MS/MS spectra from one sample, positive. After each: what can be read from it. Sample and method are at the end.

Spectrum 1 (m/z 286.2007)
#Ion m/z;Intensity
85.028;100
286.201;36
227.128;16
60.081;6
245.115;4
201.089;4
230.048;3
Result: Fragments are those of a acylcarnitine. Mass fits CAR 8:1, C15H27NO4, as [M+H]+. Elutes at 3.5 min.

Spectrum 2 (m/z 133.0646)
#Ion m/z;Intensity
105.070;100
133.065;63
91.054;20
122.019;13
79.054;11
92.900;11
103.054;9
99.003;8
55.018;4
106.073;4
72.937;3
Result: Ion formula C9H9O+; adduct and structure open. (p = 1.00). Elutes at 3.7 min.

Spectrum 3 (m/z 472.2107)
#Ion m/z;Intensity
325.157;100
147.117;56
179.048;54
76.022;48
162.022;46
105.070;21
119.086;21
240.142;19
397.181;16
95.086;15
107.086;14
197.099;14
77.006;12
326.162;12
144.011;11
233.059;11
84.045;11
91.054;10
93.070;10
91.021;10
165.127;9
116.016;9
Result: Ion C21H34N3O7S+, likely [M+H]+ of C21H33N3O7S; structure open. Likely class: Carboxylic acids and derivatives. (p = 0.92). Elutes at 3.8 min.

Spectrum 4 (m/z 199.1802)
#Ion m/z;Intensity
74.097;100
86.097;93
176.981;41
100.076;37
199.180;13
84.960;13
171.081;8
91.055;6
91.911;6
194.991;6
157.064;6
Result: Ion formula C11H23N2O+; adduct and structure open. (p = 0.98). Elutes at 3.3 min.

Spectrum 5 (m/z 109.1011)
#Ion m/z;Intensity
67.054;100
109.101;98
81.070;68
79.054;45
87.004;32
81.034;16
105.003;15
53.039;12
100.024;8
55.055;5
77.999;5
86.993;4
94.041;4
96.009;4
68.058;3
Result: Main product ions: 81.070 C6H9+, 79.054 C6H7+, 67.054 C5H7+, 55.055 C4H7+, 53.039 C4H5+. Ion formula C8H13+; adduct and structure open. (p = 1.00). Elutes at 3.5 min.

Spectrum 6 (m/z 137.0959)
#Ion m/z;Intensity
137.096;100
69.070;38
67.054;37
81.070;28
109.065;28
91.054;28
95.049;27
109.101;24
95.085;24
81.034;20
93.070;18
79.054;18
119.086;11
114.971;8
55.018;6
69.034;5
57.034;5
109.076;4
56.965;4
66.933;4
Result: Ion formula C9H13O+; adduct and structure open. (p = 1.00). Elutes at 3.7 min.

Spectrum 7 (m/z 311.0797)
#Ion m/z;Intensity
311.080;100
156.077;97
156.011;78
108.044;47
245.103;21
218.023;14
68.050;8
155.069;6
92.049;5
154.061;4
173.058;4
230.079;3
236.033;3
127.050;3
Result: Level 2: Sulfadimethoxine | C12H14N4O4S | [M+H]+ | COc1cc(NS(=O)(=O)c2ccc(N)cc2)nc(OC)n1 The spectrum does not separate it from Sulfadoxine (COc1ncnc(NS(=O)(=O)c2ccc(N)cc2)c1OC). Elutes at 3.6 min.

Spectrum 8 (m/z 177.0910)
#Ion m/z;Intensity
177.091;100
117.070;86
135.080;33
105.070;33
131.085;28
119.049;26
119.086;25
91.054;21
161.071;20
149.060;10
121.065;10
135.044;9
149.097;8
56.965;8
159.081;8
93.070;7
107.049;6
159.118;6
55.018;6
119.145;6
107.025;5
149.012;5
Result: Fragment formulas: 135.080 C9H11O+, 131.085 C10H11+, 119.086 C9H11+, 119.049 C8H7O+, 117.070 C9H9+, 105.070 C8H9+. Ion formula C11H13O2+; adduct and structure open. (p = 1.00). Elutes at 3.3 min.

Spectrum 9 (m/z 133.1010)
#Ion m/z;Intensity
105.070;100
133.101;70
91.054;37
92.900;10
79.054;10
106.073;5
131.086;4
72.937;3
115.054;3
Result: Ion formula C10H13+; adduct and structure open. (p = 1.00). Elutes at 3.5 min.

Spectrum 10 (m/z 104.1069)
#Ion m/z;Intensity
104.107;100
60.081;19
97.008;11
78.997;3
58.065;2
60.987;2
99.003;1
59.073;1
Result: C5H14NO, seen as [M]+; assigned to Choline, C[N+](C)(C)CCO. Likely class: Organonitrogen compounds. (p = 0.95). Elutes at 3.5 min.
Candidates for C5H14NO [M]+, with the chance of each: Choline, C[N+](C)(C)CCO, p=95% | not listed, p=5%

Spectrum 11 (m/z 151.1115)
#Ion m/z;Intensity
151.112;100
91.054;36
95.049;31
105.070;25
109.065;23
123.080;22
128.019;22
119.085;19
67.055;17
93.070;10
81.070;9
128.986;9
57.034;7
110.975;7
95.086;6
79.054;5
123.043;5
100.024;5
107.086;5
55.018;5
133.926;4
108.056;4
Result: Fragment formulas: 123.080 C8H11O+, 119.085 C9H11+, 109.065 C7H9O+, 105.070 C8H9+, 95.049 C6H7O+, 91.054 C7H7+. Ion formula C10H15O+; adduct and structure open. (p = 1.00). Elutes at 3.7 min.

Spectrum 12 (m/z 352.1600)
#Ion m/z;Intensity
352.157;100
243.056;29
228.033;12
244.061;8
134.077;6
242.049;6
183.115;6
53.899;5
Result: No annotation. Elutes at 3.7 min.

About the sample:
Organism or sample type: Mus musculus
Instrument: Q Exactive
Preparation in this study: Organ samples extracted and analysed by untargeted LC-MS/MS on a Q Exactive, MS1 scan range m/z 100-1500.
Run details: sex: female
Study: ABX 3D Mouse Plates 22-28
MassIVE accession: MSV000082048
